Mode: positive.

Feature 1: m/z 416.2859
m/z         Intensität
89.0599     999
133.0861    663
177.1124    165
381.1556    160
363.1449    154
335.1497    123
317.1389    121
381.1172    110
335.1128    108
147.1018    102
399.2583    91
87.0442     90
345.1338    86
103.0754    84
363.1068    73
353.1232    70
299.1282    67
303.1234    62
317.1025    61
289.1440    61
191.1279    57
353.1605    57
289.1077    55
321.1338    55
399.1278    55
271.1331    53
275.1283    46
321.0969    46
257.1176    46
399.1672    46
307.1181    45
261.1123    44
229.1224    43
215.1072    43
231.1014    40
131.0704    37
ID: C18H42NO9+; most likely C18H38O9 as [M+NH4]+. No structure assigned. Class: Organooxygen compounds. Confidence 0.97. It comes off at 275 s.
Annotated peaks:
- 87.0442 C4H7O2+
- 89.0599 C4H9O2+
- 103.0754 C5H11O2+
- 133.0861 C6H13O3+
- 147.1018 C7H15O3+
- 177.1124 C8H17O4+
- 191.1279 C9H19O4+
- 215.1072 C14H15O2+
- 399.2583 C18H39O9+ (loss of NH3)

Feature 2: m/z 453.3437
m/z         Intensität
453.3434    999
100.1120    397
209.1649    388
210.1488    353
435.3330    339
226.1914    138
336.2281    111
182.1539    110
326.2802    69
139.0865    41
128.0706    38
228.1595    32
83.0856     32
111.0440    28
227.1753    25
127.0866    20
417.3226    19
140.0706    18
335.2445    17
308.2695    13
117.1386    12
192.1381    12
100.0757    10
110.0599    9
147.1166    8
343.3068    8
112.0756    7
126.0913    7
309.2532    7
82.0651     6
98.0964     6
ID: The ion is C24H45N4O4+. Class: Lactams. Confidence 1.00. It comes off at 276 s.
Annotated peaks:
- 83.0856 C6H11+
- 100.1120 C6H14N+
- 111.0440 C6H7O2+
- 127.0866 C6H11N2O+
- 128.0706 C6H10NO2+
- 139.0865 C7H11N2O+
- 140.0706 C7H10NO2+
- 182.1539 C11H20NO+
- 209.1649 C12H21N2O+
- 210.1488 C12H20NO2+
- 226.1914 C12H24N3O+
- 227.1753 C12H23N2O2+
- 228.1595 C12H22NO3+
- 326.2802 C18H36N3O2+
- 335.2445 C18H31N4O2+
- 336.2281 C18H30N3O3+
- 417.3226 C24H41N4O2+ (loss of 2 H2O)
- 435.3330 C24H43N4O3+ (loss of H2O)
- 453.3434 C24H45N4O4+ (precursor)

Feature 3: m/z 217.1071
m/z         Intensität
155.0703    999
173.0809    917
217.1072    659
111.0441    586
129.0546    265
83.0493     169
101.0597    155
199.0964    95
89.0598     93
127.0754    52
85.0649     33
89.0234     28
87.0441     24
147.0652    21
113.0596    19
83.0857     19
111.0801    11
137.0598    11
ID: The ion is C10H17O5+. Confidence 0.99. It comes off at 277 s.
Annotated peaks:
- 83.0493 C5H7O+
- 89.0598 C4H9O2+
- 101.0597 C5H9O2+
- 111.0441 C6H7O2+
- 127.0754 C7H11O2+ (loss of C3H6O3)
- 129.0546 C6H9O3+ (loss of C4H8O2)
- 155.0703 C8H11O3+ (loss of C2H6O2)
- 173.0809 C8H13O4+ (loss of C2H4O)
- 199.0964 C10H15O4+ (loss of H2O)
- 217.1072 C10H17O5+ (precursor)

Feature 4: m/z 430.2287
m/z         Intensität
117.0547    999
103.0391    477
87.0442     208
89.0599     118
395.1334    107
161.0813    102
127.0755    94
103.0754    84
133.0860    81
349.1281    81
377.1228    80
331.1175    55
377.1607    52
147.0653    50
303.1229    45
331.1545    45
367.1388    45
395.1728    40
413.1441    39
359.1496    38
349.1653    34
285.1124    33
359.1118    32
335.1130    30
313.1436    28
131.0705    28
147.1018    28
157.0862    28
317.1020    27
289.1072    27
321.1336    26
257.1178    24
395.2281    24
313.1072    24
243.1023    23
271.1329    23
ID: C17H36NO11+; most likely C17H32O11 as [M+NH4]+. No structure assigned. Class: Carboxylic acids and derivatives. Confidence 0.99. It comes off at 273 s.
Ranked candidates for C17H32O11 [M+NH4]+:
- 0.44 COC(=O)COCCOCCOCCOCCOCCOCCOCC(=O)O
- 0.56 none of these
Annotated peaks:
- 87.0442 C4H7O2+
- 89.0599 C4H9O2+
- 103.0391 C4H7O3+
- 103.0754 C5H11O2+
- 117.0547 C5H9O3+
- 127.0755 C7H11O2+
- 133.0860 C6H13O3+
- 147.0653 C6H11O4+
- 161.0813 C7H13O4+

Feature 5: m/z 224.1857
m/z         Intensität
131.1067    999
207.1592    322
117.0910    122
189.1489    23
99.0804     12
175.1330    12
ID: C10H26NO4+; most likely C10H22O4 as [M+NH4]+. No structure assigned. Class: Organooxygen compounds. Confidence 0.99. It comes off at 283 s.
Ranked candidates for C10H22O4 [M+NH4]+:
- 0.08 COCC(C)OCC(C)OCC(C)O
- 0.07 3-[3-(3-methoxypropoxy)propoxy]propan-1-ol, COCCCOCCCOCCCO
- 0.07 1-[1-(2-methoxypropoxy)propan-2-yloxy]propan-2-ol, COC(C)COCC(C)OCC(C)O
- 0.03 1-[2-(2-methoxypropoxy)propoxy]propan-2-ol, COC(C)COC(C)COCC(C)O
- 0.75 none of these
Annotated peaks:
- 117.0910 C6H13O2+
- 131.1067 C7H15O2+ (loss of C3H11NO2)
- 207.1592 C10H23O4+ (loss of NH3)

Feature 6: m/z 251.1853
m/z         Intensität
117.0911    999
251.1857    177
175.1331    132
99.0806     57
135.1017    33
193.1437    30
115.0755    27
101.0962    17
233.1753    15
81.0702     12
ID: C12H27O5+; most likely C12H26O5 as [M+H]+. No structure assigned. Confidence 1.00. It comes off at 280 s.
Ranked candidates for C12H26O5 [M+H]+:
- 0.29 CC(O)COCC(C)OC(C)COCC(C)O
- 0.18 Tetrapropylene glycol, CC(O)COC(C)COC(C)COC(C)CO
- 0.17 CC(O)COC(C)COCC(C)OCC(C)O
- 0.09 1-[2-[2-(2-hydroxypropoxy)propoxy]propoxy]propan-2-ol, CC(O)COCC(C)OCC(C)OCC(C)O
- 0.09 3-[3-[3-(3-hydroxypropoxy)propoxy]propoxy]propan-1-ol, OCCCOCCCOCCCOCCCO
- 0.18 none of these
Annotated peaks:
- 99.0806 C6H11O+
- 117.0911 C6H13O2+
- 175.1331 C9H19O3+ (loss of C3H8O2)
- 251.1857 C12H27O5+ (precursor)

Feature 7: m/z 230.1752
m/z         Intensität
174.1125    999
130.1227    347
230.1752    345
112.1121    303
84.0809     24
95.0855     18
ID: The ion is C12H24NO3+. Class: Piperidines. Confidence 1.00. It comes off at 276 s.
Annotated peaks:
- 112.1121 C7H14N+
- 130.1227 C7H16NO+
- 174.1125 C8H16NO3+ (loss of C4H8)
- 230.1752 C12H24NO3+ (precursor)

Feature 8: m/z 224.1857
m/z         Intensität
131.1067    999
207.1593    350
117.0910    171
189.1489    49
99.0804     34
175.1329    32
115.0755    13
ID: C10H26NO4+; most likely C10H22O4 as [M+NH4]+. No structure assigned. Class: Organooxygen compounds. Confidence 0.99. It comes off at 278 s.
Ranked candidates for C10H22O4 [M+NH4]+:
- 0.08 COCC(C)OCC(C)OCC(C)O
- 0.07 3-[3-(3-methoxypropoxy)propoxy]propan-1-ol, COCCCOCCCOCCCO
- 0.07 1-[1-(2-methoxypropoxy)propan-2-yloxy]propan-2-ol, COC(C)COCC(C)OCC(C)O
- 0.03 1-[2-(2-methoxypropoxy)propoxy]propan-2-ol, COC(C)COC(C)COCC(C)O
- 0.75 none of these
Annotated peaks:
- 117.0910 C6H13O2+
- 131.1067 C7H15O2+ (loss of C3H11NO2)
- 189.1489 C10H21O3+ (loss of H2O + NH3)
- 207.1593 C10H23O4+ (loss of NH3)

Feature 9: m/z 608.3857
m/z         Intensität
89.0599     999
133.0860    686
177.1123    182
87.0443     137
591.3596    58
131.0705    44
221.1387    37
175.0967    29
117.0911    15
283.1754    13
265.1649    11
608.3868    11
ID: Formula C26H54O14, ion [M+NH4]+. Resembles HO-PEG13-OH (OCCOCCOCCOCCOCCOCCOCCOCCOCCOCCOCCOCCOCCO) but not peak for peak; possibly an isomer. It comes off at 275 s.
Annotated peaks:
- 87.0443 C4H7O2+
- 89.0599 C4H9O2+
- 117.0911 C6H13O2+
- 133.0860 C6H13O3+
- 177.1123 C8H17O4+
- 221.1387 C10H21O5+
- 265.1649 C12H25O6+
- 608.3868 C26H58NO14+ (precursor)

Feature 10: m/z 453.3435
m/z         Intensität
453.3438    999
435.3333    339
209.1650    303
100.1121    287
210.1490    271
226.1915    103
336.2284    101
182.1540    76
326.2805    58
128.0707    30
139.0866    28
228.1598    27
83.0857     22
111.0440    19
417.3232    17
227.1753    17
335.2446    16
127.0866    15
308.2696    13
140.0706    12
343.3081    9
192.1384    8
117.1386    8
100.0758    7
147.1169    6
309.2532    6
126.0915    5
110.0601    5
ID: The ion is C24H45N4O4+. Class: Lactams. Confidence 1.00. It comes off at 282 s.
Annotated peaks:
- 83.0857 C6H11+
- 100.1121 C6H14N+
- 111.0440 C6H7O2+
- 127.0866 C6H11N2O+
- 128.0707 C6H10NO2+
- 139.0866 C7H11N2O+
- 182.1540 C11H20NO+
- 209.1650 C12H21N2O+
- 210.1490 C12H20NO2+
- 226.1915 C12H24N3O+
- 227.1753 C12H23N2O2+
- 228.1598 C12H22NO3+
- 326.2805 C18H36N3O2+
- 335.2446 C18H31N4O2+
- 336.2284 C18H30N3O3+
- 417.3232 C24H41N4O2+ (loss of 2 H2O)
- 435.3333 C24H43N4O3+ (loss of H2O)
- 453.3438 C24H45N4O4+ (precursor)

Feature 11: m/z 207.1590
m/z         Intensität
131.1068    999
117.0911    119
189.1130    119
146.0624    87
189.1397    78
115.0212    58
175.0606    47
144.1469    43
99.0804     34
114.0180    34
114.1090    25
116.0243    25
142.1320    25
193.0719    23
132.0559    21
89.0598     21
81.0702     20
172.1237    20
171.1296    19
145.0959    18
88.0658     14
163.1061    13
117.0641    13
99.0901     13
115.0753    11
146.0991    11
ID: C10H23O4+; most likely C10H22O4 as [M+H]+. No structure assigned. Class: Organooxygen compounds. Confidence 0.94. It comes off at 281 s.
Annotated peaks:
- 117.0911 C6H13O2+ (loss of C4H10O2)
- 131.1068 C7H15O2+ (loss of C3H8O2)

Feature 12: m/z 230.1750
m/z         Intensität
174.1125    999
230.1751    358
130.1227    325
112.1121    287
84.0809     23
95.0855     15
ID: The ion is C12H24NO3+. Class: Piperidines. Confidence 1.00. It comes off at 282 s.
Annotated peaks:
- 112.1121 C7H14N+
- 130.1227 C7H16NO+
- 174.1125 C8H16NO3+ (loss of C4H8)
- 230.1751 C12H24NO3+ (precursor)

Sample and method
Source given for the study: environmental samples
Instrument: Q Exactive
Study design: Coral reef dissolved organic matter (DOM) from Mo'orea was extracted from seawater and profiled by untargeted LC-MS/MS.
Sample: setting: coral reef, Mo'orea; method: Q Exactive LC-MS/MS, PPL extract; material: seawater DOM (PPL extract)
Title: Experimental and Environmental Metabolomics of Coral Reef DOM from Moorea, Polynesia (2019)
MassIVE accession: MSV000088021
